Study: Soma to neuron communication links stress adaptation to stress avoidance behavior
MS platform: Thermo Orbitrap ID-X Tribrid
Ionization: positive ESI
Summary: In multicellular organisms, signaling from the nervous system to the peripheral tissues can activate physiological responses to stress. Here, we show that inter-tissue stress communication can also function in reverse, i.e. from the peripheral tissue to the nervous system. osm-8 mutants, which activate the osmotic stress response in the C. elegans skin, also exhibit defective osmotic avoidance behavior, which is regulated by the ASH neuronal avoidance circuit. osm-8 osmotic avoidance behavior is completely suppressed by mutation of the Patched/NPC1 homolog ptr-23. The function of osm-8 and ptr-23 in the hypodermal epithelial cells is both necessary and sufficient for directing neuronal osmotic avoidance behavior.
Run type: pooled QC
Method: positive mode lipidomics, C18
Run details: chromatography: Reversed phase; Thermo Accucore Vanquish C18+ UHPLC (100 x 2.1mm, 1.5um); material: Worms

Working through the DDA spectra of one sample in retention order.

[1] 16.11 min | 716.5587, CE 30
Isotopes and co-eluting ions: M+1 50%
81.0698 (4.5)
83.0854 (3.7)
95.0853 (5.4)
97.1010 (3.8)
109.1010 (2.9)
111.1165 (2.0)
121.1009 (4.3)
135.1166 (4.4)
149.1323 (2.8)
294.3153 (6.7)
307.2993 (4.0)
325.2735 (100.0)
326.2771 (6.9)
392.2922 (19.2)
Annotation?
Composition C40H79NO7P+; not identified further. Likely class: Glycerophospholipids. Confidence 0.99.

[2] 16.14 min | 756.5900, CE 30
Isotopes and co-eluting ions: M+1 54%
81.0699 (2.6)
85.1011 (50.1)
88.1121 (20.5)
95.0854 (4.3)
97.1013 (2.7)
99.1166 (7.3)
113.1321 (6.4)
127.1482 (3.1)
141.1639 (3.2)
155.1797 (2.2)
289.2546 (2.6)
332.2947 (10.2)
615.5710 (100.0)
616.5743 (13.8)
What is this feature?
Ion C43H83NO7P+, likely [M+H]+ of C43H82NO7P; structure open. Likely class: Glycerophospholipids. Confidence 0.99.

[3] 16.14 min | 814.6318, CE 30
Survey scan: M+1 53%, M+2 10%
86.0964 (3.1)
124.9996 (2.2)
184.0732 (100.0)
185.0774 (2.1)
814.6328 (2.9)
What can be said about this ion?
Fragments are those of a phosphatidylcholine. Mass fits PC 38:2, C46H88NO8P, as [M+H]+.

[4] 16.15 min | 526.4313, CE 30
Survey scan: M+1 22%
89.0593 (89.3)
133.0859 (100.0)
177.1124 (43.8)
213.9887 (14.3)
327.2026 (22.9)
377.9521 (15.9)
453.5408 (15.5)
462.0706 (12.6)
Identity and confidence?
Ion C27H60NO8+, likely [M+NH4]+ of C27H56O8; structure open. Confidence 0.96.
Possible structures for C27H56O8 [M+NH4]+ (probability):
CCCCCCCCCCCCCOCCOCCOCCOCCOCCOCCOCCO, p=19%
CCCCCCCCCCCC(C)OCCOCCOCCOCCOCCOCCOCCO (in silico), p=10%
something else, p=71%

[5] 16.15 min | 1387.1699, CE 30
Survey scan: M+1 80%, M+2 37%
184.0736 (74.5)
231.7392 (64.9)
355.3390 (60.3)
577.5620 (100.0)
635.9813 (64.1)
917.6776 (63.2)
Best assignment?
No annotation.

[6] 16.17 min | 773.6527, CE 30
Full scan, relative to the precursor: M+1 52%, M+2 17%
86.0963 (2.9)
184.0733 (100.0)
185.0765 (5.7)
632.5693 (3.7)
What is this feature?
Level 3: SM 39:1;O2 | C44H89N2O6P | [M+H]+.

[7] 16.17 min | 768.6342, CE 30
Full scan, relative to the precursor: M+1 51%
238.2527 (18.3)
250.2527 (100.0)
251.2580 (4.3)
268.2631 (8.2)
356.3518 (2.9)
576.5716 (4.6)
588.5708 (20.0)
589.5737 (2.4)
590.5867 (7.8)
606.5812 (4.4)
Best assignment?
Ion C45H86NO8+, likely [M+H]+ of C45H85NO8; structure open. Confidence 0.99.

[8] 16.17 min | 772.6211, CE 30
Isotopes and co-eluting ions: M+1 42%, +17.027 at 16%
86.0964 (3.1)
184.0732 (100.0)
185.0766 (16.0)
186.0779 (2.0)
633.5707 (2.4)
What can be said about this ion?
[M+H]+ of PC O-36:2, C44H86NO7P (rule-based lipid annotation).

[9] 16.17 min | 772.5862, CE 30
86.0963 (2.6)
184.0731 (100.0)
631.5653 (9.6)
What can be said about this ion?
Composition C43H83NO8P+; not identified further. Likely class: Glycerophospholipids. Confidence 1.00.

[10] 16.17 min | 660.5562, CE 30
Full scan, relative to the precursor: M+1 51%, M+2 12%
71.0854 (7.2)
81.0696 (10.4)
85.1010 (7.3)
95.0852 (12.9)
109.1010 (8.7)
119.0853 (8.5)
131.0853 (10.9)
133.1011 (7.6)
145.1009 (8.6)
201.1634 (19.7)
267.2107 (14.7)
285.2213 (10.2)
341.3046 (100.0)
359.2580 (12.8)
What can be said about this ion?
Ion C41H74NO5+, likely [M+NH4]+ of C41H70O5; structure open. Likely class: Glycerolipids. Confidence 1.00.

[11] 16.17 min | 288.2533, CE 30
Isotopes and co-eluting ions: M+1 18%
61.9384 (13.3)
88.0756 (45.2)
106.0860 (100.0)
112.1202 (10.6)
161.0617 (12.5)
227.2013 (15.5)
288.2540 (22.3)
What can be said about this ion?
[M+H]+ of C16H33NO3: Lauryl diethanolamide, CCCCCCCCCCCC(=O)N(CCO)CCO, or an isomer much like it. Likely class: Fatty Acyls. Confidence 0.97.
Possible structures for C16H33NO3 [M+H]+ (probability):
Lauryl diethanolamide, CCCCCCCCCCCC(=O)N(CCO)CCO, p=16%
something else, p=84%

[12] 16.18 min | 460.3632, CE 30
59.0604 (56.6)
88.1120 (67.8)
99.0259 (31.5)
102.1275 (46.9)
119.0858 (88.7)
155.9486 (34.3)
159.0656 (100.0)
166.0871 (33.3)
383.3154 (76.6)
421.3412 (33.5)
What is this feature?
Composition C25H50NO6+; not identified further. Likely class: Glycerolipids. Confidence 0.97.

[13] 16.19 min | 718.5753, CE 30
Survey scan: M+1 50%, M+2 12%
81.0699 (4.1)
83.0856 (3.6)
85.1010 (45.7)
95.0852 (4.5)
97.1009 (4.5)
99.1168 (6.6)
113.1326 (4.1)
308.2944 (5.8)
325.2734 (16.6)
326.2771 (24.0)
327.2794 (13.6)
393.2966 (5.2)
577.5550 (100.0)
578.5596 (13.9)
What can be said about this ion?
Composition C40H81NO7P+; not identified further. Likely class: Glycerophospholipids. Confidence 0.99.

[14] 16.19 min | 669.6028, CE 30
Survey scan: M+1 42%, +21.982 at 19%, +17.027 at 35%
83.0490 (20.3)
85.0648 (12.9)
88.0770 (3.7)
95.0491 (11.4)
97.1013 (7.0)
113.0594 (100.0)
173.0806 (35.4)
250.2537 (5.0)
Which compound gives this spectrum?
Ion C41H81O6+, likely [M+H]+ of C41H80O6; structure open. Confidence 0.78.

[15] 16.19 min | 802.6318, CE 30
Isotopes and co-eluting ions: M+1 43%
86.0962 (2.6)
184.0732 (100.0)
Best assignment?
[M+H]+ of PC 37:1, C45H88NO8P. Confidence 1.00.

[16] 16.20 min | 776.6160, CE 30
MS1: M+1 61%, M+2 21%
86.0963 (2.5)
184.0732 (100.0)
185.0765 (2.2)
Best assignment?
[M+H]+ of PC 35:0, C43H86NO8P. Confidence 1.00.

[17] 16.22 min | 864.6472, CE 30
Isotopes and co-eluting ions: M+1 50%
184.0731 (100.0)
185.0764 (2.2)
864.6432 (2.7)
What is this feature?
Ion C50H91NO8P+, likely [M+H]+ of C50H90NO8P; structure open. Likely class: Glycerophospholipids. Confidence 0.92.

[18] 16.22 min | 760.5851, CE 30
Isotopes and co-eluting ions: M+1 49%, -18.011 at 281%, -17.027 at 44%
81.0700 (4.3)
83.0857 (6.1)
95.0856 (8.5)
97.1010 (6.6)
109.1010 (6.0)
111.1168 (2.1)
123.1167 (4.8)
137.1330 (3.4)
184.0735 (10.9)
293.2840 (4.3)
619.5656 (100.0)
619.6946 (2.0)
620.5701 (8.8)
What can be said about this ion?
Composition C42H83NO8P+; not identified further. Likely class: Glycerophospholipids. Confidence 1.00.

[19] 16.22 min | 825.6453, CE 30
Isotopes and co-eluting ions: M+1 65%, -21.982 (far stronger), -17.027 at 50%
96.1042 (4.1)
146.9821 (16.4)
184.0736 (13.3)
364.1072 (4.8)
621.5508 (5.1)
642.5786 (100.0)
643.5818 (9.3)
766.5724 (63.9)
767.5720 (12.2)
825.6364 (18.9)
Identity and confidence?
[M+Na]+ of SM 40:1;O3, C45H91N2O7P. Confidence 0.97.

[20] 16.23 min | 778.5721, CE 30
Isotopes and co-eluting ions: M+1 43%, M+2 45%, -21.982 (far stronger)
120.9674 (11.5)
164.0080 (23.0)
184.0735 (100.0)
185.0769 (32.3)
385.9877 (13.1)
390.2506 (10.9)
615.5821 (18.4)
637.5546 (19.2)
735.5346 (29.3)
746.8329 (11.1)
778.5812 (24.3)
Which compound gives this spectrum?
Composition C43H82NNaO7P+; not identified further. Likely class: Glycerophospholipids. This ion alone may not settle the call. Confidence 0.97.

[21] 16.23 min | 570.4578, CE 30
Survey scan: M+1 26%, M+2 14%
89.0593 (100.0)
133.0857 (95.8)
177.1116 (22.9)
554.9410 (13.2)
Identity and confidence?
Ion C29H64NO9+, likely [M+NH4]+ of C29H60O9; structure open. Likely class: Organooxygen compounds. Confidence 0.94.
Possible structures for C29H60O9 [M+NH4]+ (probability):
CCCCCCCCCCCC(C)OCCOCCOCCOCCOCCOCCOCCOCCO, p=26%
CCCCCCCCCCCCCOCCOCCOCCOCCOCCOCCOCCOCCO, p=14%
CCCCCCCCCCC(CC)OCCOCCOCCOCCOCCOCCOCCOCCO (in silico), p=4%
CCCCCCC(CCCCCC)OCCOCCOCCOCCOCCOCCOCCOCCO (in silico), p=3%
something else, p=53%

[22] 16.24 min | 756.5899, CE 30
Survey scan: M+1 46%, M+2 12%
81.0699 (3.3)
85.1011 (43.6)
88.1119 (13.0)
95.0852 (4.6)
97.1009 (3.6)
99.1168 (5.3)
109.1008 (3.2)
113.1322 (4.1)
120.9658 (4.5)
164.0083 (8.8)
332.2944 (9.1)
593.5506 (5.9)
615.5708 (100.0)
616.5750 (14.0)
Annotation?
Ion C43H83NO7P+, likely [M+H]+ of C43H82NO7P; structure open. Likely class: Glycerophospholipids. Confidence 0.98.

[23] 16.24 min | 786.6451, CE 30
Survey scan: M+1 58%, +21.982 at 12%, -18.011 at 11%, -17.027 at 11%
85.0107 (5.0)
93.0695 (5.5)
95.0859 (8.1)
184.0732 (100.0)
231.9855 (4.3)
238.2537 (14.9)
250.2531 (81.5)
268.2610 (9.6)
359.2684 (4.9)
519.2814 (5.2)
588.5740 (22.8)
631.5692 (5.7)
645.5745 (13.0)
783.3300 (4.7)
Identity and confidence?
Unassigned.

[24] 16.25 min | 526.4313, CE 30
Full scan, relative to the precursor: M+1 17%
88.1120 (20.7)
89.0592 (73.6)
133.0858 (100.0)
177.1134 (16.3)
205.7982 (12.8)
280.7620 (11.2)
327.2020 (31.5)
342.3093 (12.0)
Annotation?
Composition C27H60NO8+; not identified further. Likely class: Organooxygen compounds. Confidence 0.99.

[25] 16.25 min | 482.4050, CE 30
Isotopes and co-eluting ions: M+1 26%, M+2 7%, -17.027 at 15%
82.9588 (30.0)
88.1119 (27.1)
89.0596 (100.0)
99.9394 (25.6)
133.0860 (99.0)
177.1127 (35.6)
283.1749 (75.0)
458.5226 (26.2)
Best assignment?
Composition C25H56NO7+; not identified further. Likely class: Organooxygen compounds. Confidence 0.98.

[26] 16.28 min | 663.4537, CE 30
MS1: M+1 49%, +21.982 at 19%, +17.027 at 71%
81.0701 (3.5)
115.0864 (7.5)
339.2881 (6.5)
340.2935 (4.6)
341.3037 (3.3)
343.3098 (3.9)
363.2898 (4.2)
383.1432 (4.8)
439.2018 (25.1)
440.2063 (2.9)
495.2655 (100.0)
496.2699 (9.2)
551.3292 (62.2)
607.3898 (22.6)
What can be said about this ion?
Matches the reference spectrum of Tris(2,4-di-tert-butylphenyl)phosphate. Formula C42H63O4P, ion [M+H]+, structure C(C)(C)(C)c1ccc(OP(=O)(Oc2ccc(C(C)(C)C)cc2C(C)(C)C)Oc2ccc(C(C)(C)C)cc2C(C)(C)C)c(C(C)(C)C)c1.

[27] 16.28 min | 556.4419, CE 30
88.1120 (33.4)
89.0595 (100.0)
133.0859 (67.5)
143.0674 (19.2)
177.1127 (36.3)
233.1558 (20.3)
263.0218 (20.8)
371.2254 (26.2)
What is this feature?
Composition C28H62NO9+; not identified further. Likely class: Organooxygen compounds. Confidence 1.00.

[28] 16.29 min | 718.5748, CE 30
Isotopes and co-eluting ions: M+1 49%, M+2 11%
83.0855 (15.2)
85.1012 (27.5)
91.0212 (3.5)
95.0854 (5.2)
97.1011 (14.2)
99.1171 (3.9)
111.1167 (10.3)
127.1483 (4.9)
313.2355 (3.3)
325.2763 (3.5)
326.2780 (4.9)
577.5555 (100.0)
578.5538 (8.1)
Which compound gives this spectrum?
Composition C40H81NO7P+; not identified further. Likely class: Glycerophospholipids. Confidence 0.99.

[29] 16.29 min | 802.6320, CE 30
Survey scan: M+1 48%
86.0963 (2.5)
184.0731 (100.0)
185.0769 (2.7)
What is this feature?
[M+H]+ of PC 37:1, C45H88NO8P. Confidence 1.00.

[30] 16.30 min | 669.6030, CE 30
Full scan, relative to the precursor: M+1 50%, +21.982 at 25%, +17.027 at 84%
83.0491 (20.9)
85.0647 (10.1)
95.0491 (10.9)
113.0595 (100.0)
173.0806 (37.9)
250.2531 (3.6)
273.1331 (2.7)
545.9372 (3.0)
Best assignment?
Ion C41H81O6+, likely [M+H]+ of C41H80O6; structure open. Confidence 0.78.

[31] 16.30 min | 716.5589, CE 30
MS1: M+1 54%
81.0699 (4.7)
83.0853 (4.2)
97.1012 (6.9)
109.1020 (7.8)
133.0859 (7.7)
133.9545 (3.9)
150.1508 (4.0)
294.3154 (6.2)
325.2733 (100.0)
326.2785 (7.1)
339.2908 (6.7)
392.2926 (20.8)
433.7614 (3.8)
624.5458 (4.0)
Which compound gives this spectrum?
Composition C40H79NO7P+; not identified further. Likely class: Glycerophospholipids. Confidence 0.99.

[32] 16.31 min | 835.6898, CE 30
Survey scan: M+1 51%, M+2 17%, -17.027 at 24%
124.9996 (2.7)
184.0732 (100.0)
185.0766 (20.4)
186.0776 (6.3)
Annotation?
Composition C46H96N2O8P+; not identified further. Confidence 0.99.

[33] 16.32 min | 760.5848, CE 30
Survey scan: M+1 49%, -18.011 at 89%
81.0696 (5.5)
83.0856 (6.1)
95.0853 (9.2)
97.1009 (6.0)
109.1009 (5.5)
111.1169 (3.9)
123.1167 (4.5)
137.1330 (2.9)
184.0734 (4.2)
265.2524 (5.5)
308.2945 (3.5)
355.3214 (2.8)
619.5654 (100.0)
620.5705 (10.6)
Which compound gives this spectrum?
Fragments are those of a phosphatidylethanolamine. Mass fits PE 37:1, C42H82NO8P, as [M+H]+.
